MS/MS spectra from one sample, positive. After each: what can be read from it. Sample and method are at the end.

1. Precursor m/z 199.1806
> 70 %: 74.096 [C4H12N+]. 30–70 %: 199.180 [C11H23N2O+ (precursor)]. 10–30 %: 70.065 [C4H8N+] / 72.044 [C3H6NO+] / 100.076 [C5H10NO+] / 153.102. ≤ 10 %: 55.054 [C4H7+] / 55.935 / 69.070 / 83.085 [C6H11+] / 93.070 / 95.085 / 125.002 / 125.071 / 128.951 / 146.962 / 153.091 / 153.956.
C11H23N2O+; most likely C11H22N2O as [M+H]+. No structure assigned. Class: Organic carbonic acids and derivatives. Confidence 0.92. Observed at 3.0 min.
Candidates for C11H22N2O [M+H]+, with the chance of each: 3-cyclohexyl-1,1-diethylurea, CCN(CC)C(=O)NC1CCCCC1 (0.20); something else (0.80)

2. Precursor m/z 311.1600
> 70 %: 311.160 [C15H23N2O5+ (precursor)]. 30–70 %: 84.081 [C5H10N+] / 140.071 [C7H10NO2+]. 10–30 %: 130.086 [C6H12NO2+]. ≤ 10 %: 60.045 [C2H6NO+] / 67.054 [C5H7+] / 70.065 [C4H8N+] / 72.044 [C3H6NO+] / 85.065 [C5H9O+] / 86.096 [C5H12N+] / 114.963 / 125.047 [C6H7NO2+•] / 126.091 [C7H12NO+] / 269.149 [C13H21N2O4+].
C15H23N2O5+; most likely C15H22N2O5 as [M+H]+. No structure assigned. Class: Carboxylic acids and derivatives. Confidence 0.88. Observed at 3.0 min.

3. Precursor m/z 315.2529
> 70 %: 203.128 [C10H19O4+]. 30–70 %: 69.070 [C5H9+] / 121.101 [C9H13+] / 139.112 [C9H15O+] / 259.190 [C14H27O4+ (piece *OC(=O)CCCCCCCCC(=O)OCCCC)]. 10–30 %: 55.054 [C4H7+] / 79.054 [C6H7+] / 81.070 [C6H9+] / 93.070 [C7H9+] / 95.085 [C7H11+] / 97.065 [C6H9O+] / 97.101 [C7H13+]. ≤ 10 %: 67.054 [C5H7+] / 83.049 [C5H7O+] / 111.117 [C8H15+] / 149.096 [C10H13O+] / 157.122 [C9H17O2+ (piece *CCCCC(=O)OCCCC)] / 185.117 [C10H17O3+].
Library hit: Dibutyl sebacate; C18H34O4; [M+H]+; CCCCOC(=O)CCCCCCCCC(=O)OCCCC. (Lipids and lipid-like molecules > Fatty Acyls). Observed at 3.0 min.

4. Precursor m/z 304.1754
> 70 %: 85.028 [C4H5O2+] / 304.175 [C14H26NO6+ (precursor)]. 30–70 %: 69.070 [C5H9+] / 113.060 [C6H9O2+] / 125.060 [C7H9O2+] / 226.893. 10–30 %: 60.081 [C3H10N+] / 69.034 [C4H5O+] / 97.065 [C6H9O+] / 111.117 [C8H15+] / 143.070 [C7H11O3+] / 144.102 [C7H14NO2+] / 180.888 / 227.091 [C11H15O5+] / 244.027 / 245.102 [C11H17O6+] / 280.866. ≤ 10 %: 208.883.
Fragments are those of a acylcarnitine. Mass fits CAR 7:1;O2, C14H25NO6, as [M+H]+. Observed at 3.0 min.

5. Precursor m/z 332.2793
> 70 %: 203.128 [C10H19O4+] / 259.190 [C14H27O4+]. 30–70 %: 69.070 [C5H9+] / 121.101 [C9H13+] / 139.112 [C9H15O+]. 10–30 %: 55.054 [C4H7+] / 72.081 / 79.054 [C6H7+] / 81.070 [C6H9+] / 86.096 / 93.070 [C7H9+] / 97.065 [C6H9O+] / 97.101 [C7H13+] / 315.250. ≤ 10 %: 67.054 [C5H7+] / 95.086 [C7H11+] / 185.117 / 213.160.
Composition C18H38NO4+; not identified further. Class: Fatty Acyls. Confidence 1.00. Observed at 3.0 min.

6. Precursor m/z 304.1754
> 70 %: 85.028 [C4H5O2+] / 304.175 [C14H26NO6+ (precursor)]. 30–70 %: 125.060 [C7H9O2+]. 10–30 %: 60.081 [C3H10N+] / 69.070 [C5H9+] / 86.096 [C5H12N+] / 97.065 [C6H9O+] / 113.060 [C6H9O2+] / 143.071 [C7H11O3+] / 226.893 / 245.101 [C11H17O6+]. ≤ 10 %: 69.033 [C4H5O+] / 115.075 [C6H11O2+] / 161.081 [C7H13O4+] / 227.092 [C11H15O5+] / 244.028 / 252.810 / 280.868.
CAR 7:1;O2, C14H25NO6, [M+H]+; acylcarnitine by its class-specific fragments. The places of the oxygens and of any double bond are not determined. Observed at 3.0 min.

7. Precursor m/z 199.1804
> 70 %: 74.096 [C4H12N+]. 30–70 %: 199.181 [C11H23N2O+ (precursor)]. 10–30 %: 69.070 [C5H9+] / 70.065 [C4H8N+] / 100.076 [C5H10NO+]. ≤ 10 %: 55.054 [C4H7+] / 55.935 / 72.044 [C3H6NO+] / 74.060 / 83.085 [C6H11+] / 107.085 [C8H11+] / 111.117 / 125.071 / 128.952 / 146.961 / 153.091 / 153.102 / 181.098.
C11H23N2O+; most likely C11H22N2O as [M+H]+. No structure assigned. Class: Organic carbonic acids and derivatives. Confidence 0.98. Observed at 2.9 min.
Candidates for C11H22N2O [M+H]+, with the chance of each: 3-cyclohexyl-1,1-diethylurea, CCN(CC)C(=O)NC1CCCCC1 (0.39); 3-(cyclopentylmethyl)-1,1-diethylurea, CCN(CC)C(=O)NCC1CCCC1 (0.03); something else (0.58)

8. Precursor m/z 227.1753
> 70 %: 227.175 [C12H23N2O2+ (precursor)]. 30–70 %: 96.081 [C6H10N+]. 10–30 %: 69.070 [C5H9+] / 79.054 [C6H7+] / 114.091 [C6H12NO+] / 209.165 [C12H21N2O+]. ≤ 10 %: 55.054 [C4H7+] / 72.091 / 97.065 [C6H9O+] / 100.112 [C6H14N+] / 113.108 [C6H13N2+].
Composition C12H23N2O2+; not identified further. Confidence 0.99. Observed at 2.9 min.

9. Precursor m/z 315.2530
> 70 %: 203.128 [C10H19O4+]. 30–70 %: 69.070 [C5H9+] / 121.101 [C9H13+] / 139.112 [C9H15O+] / 259.190 [C14H27O4+ (piece *OC(=O)CCCCCCCCC(=O)OCCCC)]. 10–30 %: 55.054 [C4H7+] / 79.054 [C6H7+] / 81.070 [C6H9+] / 93.070 [C7H9+] / 95.085 [C7H11+] / 97.065 [C6H9O+] / 97.101 [C7H13+]. ≤ 10 %: 57.070 [C4H9+ (piece *CCCC)] / 67.054 [C5H7+] / 107.086 [C8H11+] / 149.096 [C10H13O+] / 157.122 [C9H17O2+ (piece *CCCCC(=O)OCCCC)] / 185.117 [C10H17O3+].
[M+H]+ of Dibutyl sebacate (C18H34O4); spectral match. CCCCOC(=O)CCCCCCCCC(=O)OCCCC. Compound class: Lipids and lipid-like molecules / Fatty Acyls. Observed at 2.9 min.

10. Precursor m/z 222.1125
> 70 %: 222.112 [C12H16NO3+ (precursor)]. 30–70 %: 58.065 [C3H8N+] / 119.049 [C8H7O+] / 135.044 [C8H7O2+]. 10–30 %: 118.041 [C8H6O+•] / 163.039 [C9H7O3+] / 178.122 [C11H16NO+]. ≤ 10 %: 59.073 / 60.081 [C3H10N+] / 107.049 [C7H7O+] / 111.918 / 117.876 / 163.076 [C10H11O2+].
Composition C12H16NO3+; not identified further. Confidence 1.00. Observed at 3.0 min.

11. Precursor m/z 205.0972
> 70 %: 146.060 [C9H8NO+] / 188.071 [C11H10NO2+]. 30–70 %: 118.065 [C8H8N+ (piece *c1c[nH]c2ccccc12)]. 10–30 %: 132.081 [C9H10N+ (piece *Cc1c[nH]c2ccccc12)] / 144.081 [C10H10N+] / 149.023 / 159.092 [C10H11N2+ tryptophan immonium]. ≤ 10 %: 55.935 / 74.024 [C2H4NO2+] / 91.061 / 115.054 [C9H7+] / 117.070 [C9H9+] / 121.028 / 130.064 [C9H8N+ indolylmethyl (quinolinium)] / 143.073 / 146.962 / 170.060 [C11H8NO+] / 181.951.
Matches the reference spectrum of Tryptophan. Formula C11H12N2O2, ion [M+H]+, structure NC(Cc1c[nH]c2ccccc12)C(=O)O. Compound class: Indoles and derivatives. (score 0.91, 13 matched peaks). Observed at 2.9 min.

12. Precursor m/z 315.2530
> 70 %: 203.128 [C10H19O4+]. 30–70 %: 69.070 [C5H9+] / 121.101 [C9H13+] / 139.112 [C9H15O+] / 259.190 [C14H27O4+ (piece *OC(=O)CCCCCCCCC(=O)OCCCC)]. 10–30 %: 55.054 [C4H7+] / 67.054 [C5H7+] / 79.054 [C6H7+] / 81.070 [C6H9+] / 93.070 [C7H9+] / 95.085 [C7H11+] / 97.065 [C6H9O+] / 97.101 [C7H13+]. ≤ 10 %: 57.070 [C4H9+ (piece *CCCC)] / 111.117 [C8H15+] / 149.096 [C10H13O+] / 157.123 [C9H17O2+ (piece *CCCCC(=O)OCCCC)] / 185.117 [C10H17O3+].
Putatively Dibutyl sebacate (C18H34O4, [M+H]+): CCCCOC(=O)CCCCCCCCC(=O)OCCCC. Belongs to Lipids and lipid-like molecules > Fatty Acyls. Observed at 3.0 min.

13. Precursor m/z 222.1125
> 70 %: 222.112 [C12H16NO3+ (precursor)]. 30–70 %: 58.065 [C3H8N+] / 119.049 [C8H7O+] / 135.044 [C8H7O2+] / 163.039 [C9H7O3+]. 10–30 %: 107.049 [C7H7O+] / 118.041 [C8H6O+•] / 178.123 [C11H16NO+]. ≤ 10 %: 59.073 / 60.081 [C3H10N+] / 64.910 / 79.054 / 91.063 / 134.060 [C8H8NO+] / 204.088.
Composition C12H16NO3+; not identified further. Confidence 1.00. Observed at 2.8 min.

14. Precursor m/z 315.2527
> 70 %: 203.128 [C10H19O4+]. 30–70 %: 69.070 [C5H9+] / 121.101 [C9H13+] / 139.112 [C9H15O+] / 259.190 [C14H27O4+ (piece *OC(=O)CCCCCCCCC(=O)OCCCC)]. 10–30 %: 55.054 [C4H7+] / 79.054 [C6H7+] / 81.070 [C6H9+] / 93.070 [C7H9+] / 95.085 [C7H11+] / 97.065 [C6H9O+] / 97.101 [C7H13+] / 149.096 [C10H13O+]. ≤ 10 %: 57.070 [C4H9+ (piece *CCCC)] / 67.054 [C5H7+] / 111.117 [C8H15+] / 157.122 [C9H17O2+ (piece *CCCCC(=O)OCCCC)] / 185.117 [C10H17O3+].
Level 2: Dibutyl sebacate | C18H34O4 | [M+H]+ | CCCCOC(=O)CCCCCCCCC(=O)OCCCC. (Fatty Acyls). Observed at 2.9 min.

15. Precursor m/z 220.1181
> 70 %: 90.055 [C3H8NO2+]. 30–70 %: 220.118 [C9H18NO5+ (precursor)]. 10–30 %: 72.044 [C3H6NO+] / 85.065 [C5H9O+] / 116.035 [C4H6NO3+ (piece *C(=O)NCCC(=O)O)] / 124.076 [C7H10NO+] / 184.097 [C9H14NO3+] / 202.107 [C9H16NO4+]. ≤ 10 %: 57.070 [C4H9+] / 59.049 [C3H7O+] / 67.054 [C5H7+] / 69.070 [C5H9+] / 70.029 [C3H4NO+] / 73.028 [C3H5O2+] / 95.049 [C6H7O+] / 98.023 [C4H4NO2+] / 103.075 [C5H11O2+ (piece *C(O)C(C)(C)CO)] / 142.086 [C7H12NO2+].
Putatively pantothenic acid (C9H17NO5, [M+H]+): C(=O)(O)CCNC(=O)C(O)C(C)(C)CO. (Organic oxygen compounds / Organooxygen compounds). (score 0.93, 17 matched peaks). Observed at 3.0 min.

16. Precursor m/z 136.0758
> 70 %: 118.065 [C8H8N+] / 136.076 [C8H10NO+ (precursor)]. 10–30 %: 53.939 / 55.935 / 72.937 / 105.070 / 119.049 [C8H7O+] / 126.956. ≤ 10 %: 69.962 / 90.947 / 97.061.
Composition C8H10NO+; not identified further. Confidence 0.99. Observed at 2.9 min.

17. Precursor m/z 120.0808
> 70 %: 120.081 [C8H10N+ (precursor)]. 30–70 %: 103.054 [C8H7+]. ≤ 10 %: 92.049 [C6H6N+] / 93.045 / 93.070 [C7H9+] / 96.017 / 97.007.
Composition C8H10N+; not identified further. Class: Organonitrogen compounds. Confidence 1.00. Observed at 3.1 min.

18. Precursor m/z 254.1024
> 70 %: 107.049 [C7H7O+]. 30–70 %: 74.060 [C3H8NO+] / 102.055 [C4H8NO2+] / 120.066 [C4H10NO3+]. 10–30 %: 56.050 [C3H6N+]. ≤ 10 %: 72.957 / 137.060 [C8H9O2+] / 198.162 / 236.091 [C12H14NO4+] / 254.102 [C12H16NO5+ (precursor)].
C12H16NO5+; most likely C12H15NO5 as [M+H]+. No structure assigned. Class: Carboxylic acids and derivatives. Confidence 0.98. Observed at 3.0 min.
Candidates for C12H15NO5 [M+H]+, with the chance of each: 3-hydroxy-2-[[2-(4-hydroxyphenyl)acetyl]amino]butanoic acid, CC(O)C(NC(=O)Cc1ccc(O)cc1)C(=O)O (in silico) (0.18); something else (0.82)

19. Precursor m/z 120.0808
> 70 %: 120.081 [C8H10N+ (precursor)]. 10–30 %: 103.054 [C8H7+]. ≤ 10 %: 56.050 [C3H6N+] / 56.940 / 62.979 / 92.050 [C6H6N+] / 93.070 [C7H9+] / 97.008 / 101.929.
Composition C8H10N+; not identified further. Class: Organonitrogen compounds. Confidence 1.00. Observed at 2.8 min.

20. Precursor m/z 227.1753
> 70 %: 227.175 [C12H23N2O2+ (precursor)]. 30–70 %: 96.081 [C6H10N+] / 114.091 [C6H12NO+]. 10–30 %: 69.070 [C5H9+] / 209.165 [C12H21N2O+]. ≤ 10 %: 55.054 [C4H7+] / 67.054 [C5H7+] / 79.054 [C6H7+] / 83.908 / 97.065 [C6H9O+] / 100.112 [C6H14N+] / 113.107 [C6H13N2+] / 115.075 [C6H11O2+] / 123.943 / 150.071 / 190.974 / 224.272.
Composition C12H23N2O2+; not identified further. Confidence 0.99. Observed at 3.1 min.

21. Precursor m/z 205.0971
> 70 %: 146.060 [C9H8NO+] / 188.070 [C11H10NO2+]. 30–70 %: 118.065 [C8H8N+] / 149.023. 10–30 %: 132.081 [C9H10N+] / 144.081 [C10H10N+]. ≤ 10 %: 55.935 / 72.081 / 83.001 / 128.951 / 146.962 / 159.092 [C10H11N2+] / 163.940 / 164.036 / 170.059 [C11H8NO+] / 181.950 / 205.097 [C11H13N2O2+ (precursor)].
Putatively Tryptophan (C11H12N2O2, [M+H]+): NC(Cc1c[nH]c2ccccc12)C(=O)O The spectrum does not separate it from O=C(O)CNCc1c[nH]c2ccccc12. (Organoheterocyclic compounds > Indoles and derivatives). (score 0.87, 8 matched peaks). Observed at 3.0 min.

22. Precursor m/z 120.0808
> 70 %: 120.081 [C8H10N+ (precursor)]. 30–70 %: 103.054 [C8H7+]. ≤ 10 %: 62.972 / 76.032 / 92.050 [C6H6N+] / 93.070 [C7H9+] / 97.008.
Composition C8H10N+; not identified further. Class: Organonitrogen compounds. Confidence 1.00. Observed at 3.0 min.

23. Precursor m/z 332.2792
> 70 %: 203.128 [C10H19O4+] / 259.190 [C14H27O4+]. 30–70 %: 69.070 [C5H9+] / 85.028 [C4H5O2+] / 121.101 [C9H13+] / 129.055 [C6H9O3+] / 139.112 [C9H15O+]. 10–30 %: 55.054 [C4H7+] / 69.034 [C4H5O+] / 81.070 [C6H9+] / 93.070 [C7H9+] / 95.085 [C7H11+] / 97.065 [C6H9O+] / 97.101 [C7H13+] / 111.044 [C6H7O2+] / 185.117 / 213.075 / 315.252 [C18H35O4+].
Composition C18H38NO4+; not identified further. Class: Fatty Acyls. Confidence 1.00. Observed at 2.9 min.

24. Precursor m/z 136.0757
> 70 %: 118.065 [C8H8N+] / 136.076 [C8H10NO+ (precursor)]. 10–30 %: 53.939 / 55.935 / 72.937 / 119.049 [C8H7O+] / 126.955. ≤ 10 %: 105.070 / 125.961.
Composition C8H10NO+; not identified further. Confidence 0.99. Observed at 2.9 min.

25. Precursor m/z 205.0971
> 70 %: 146.060 [C9H8NO+] / 188.071 [C11H10NO2+]. 30–70 %: 118.065 [C8H8N+ (piece *c1c[nH]c2ccccc12)]. 10–30 %: 132.081 [C9H10N+ (piece *Cc1c[nH]c2ccccc12)] / 144.081 [C10H10N+]. ≤ 10 %: 55.935 / 115.054 [C9H7+] / 117.070 [C9H9+] / 130.065 [C9H8N+ indolylmethyl (quinolinium)] / 142.065 [C10H8N+] / 143.073 / 149.024 / 159.091 [C10H11N2+ tryptophan immonium] / 160.075 [C10H10NO+] / 163.940 / 170.060 [C11H8NO+] / 181.951 / 205.097 [C11H13N2O2+ (precursor)].
Level 2: Tryptophan | C11H12N2O2 | [M+H]+ | NC(Cc1c[nH]c2ccccc12)C(=O)O. (Organoheterocyclic compounds > Indoles and derivatives). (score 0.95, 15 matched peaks). Observed at 2.9 min.

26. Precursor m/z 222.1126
> 70 %: 222.112 [C12H16NO3+ (precursor)]. 30–70 %: 58.065 [C3H8N+] / 119.049 [C8H7O+] / 135.044 [C8H7O2+] / 163.039 [C9H7O3+] / 178.123 [C11H16NO+]. 10–30 %: 118.041 [C8H6O+•]. ≤ 10 %: 59.073 / 91.065 / 107.049 [C7H7O+] / 134.060 [C8H8NO+] / 194.913.
Composition C12H16NO3+; not identified further. Confidence 1.00. Observed at 2.9 min.

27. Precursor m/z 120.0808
> 70 %: 120.081 [C8H10N+ (precursor)]. 30–70 %: 103.054 [C8H7+]. ≤ 10 %: 56.050 [C3H6N+] / 92.050 [C6H6N+] / 93.070 [C7H9+] / 97.007 / 102.055.
Composition C8H10N+; not identified further. Class: Organonitrogen compounds. Confidence 1.00. Observed at 2.9 min.

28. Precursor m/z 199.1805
> 70 %: 74.096 [C4H12N+]. 30–70 %: 199.181 [C11H23N2O+ (precursor)]. 10–30 %: 70.065 [C4H8N+] / 72.044 [C3H6NO+] / 100.076 [C5H10NO+]. ≤ 10 %: 55.054 [C4H7+] / 55.935 / 69.070 [C5H9+] / 72.081 [C4H10N+] / 83.085 [C6H11+] / 93.070 / 111.117 / 125.003 / 125.071 / 146.961 / 153.102 / 153.956 / 181.097.
C11H23N2O+; most likely C11H22N2O as [M+H]+. No structure assigned. Class: Organic carbonic acids and derivatives. Confidence 0.98. Observed at 2.9 min.
Candidates for C11H22N2O [M+H]+, with the chance of each: 3-cyclohexyl-1,1-diethylurea, CCN(CC)C(=O)NC1CCCCC1 (0.39); 3-(cyclopentylmethyl)-1,1-diethylurea, CCN(CC)C(=O)NCC1CCCC1 (0.03); something else (0.58)

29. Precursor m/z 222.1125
> 70 %: 222.112 [C12H16NO3+ (precursor)]. 30–70 %: 58.065 [C3H8N+] / 119.049 [C8H7O+] / 135.044 [C8H7O2+] / 163.039 [C9H7O3+] / 178.122 [C11H16NO+]. 10–30 %: 118.041 [C8H6O+•]. ≤ 10 %: 59.073 / 60.081 [C3H10N+] / 79.058 / 91.062 / 107.049 [C7H7O+] / 134.060 [C8H8NO+] / 177.946 / 191.868.
Composition C12H16NO3+; not identified further. Confidence 1.00. Observed at 3.0 min.

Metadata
Sample origin: Mus musculus
Instrument: Q Exactive
Study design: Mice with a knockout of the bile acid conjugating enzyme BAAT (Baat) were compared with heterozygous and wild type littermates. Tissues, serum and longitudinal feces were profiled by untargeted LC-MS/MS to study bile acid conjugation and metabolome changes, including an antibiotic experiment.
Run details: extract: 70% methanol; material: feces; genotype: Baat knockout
Dataset: BAAT knockout mouse metabolome
Repository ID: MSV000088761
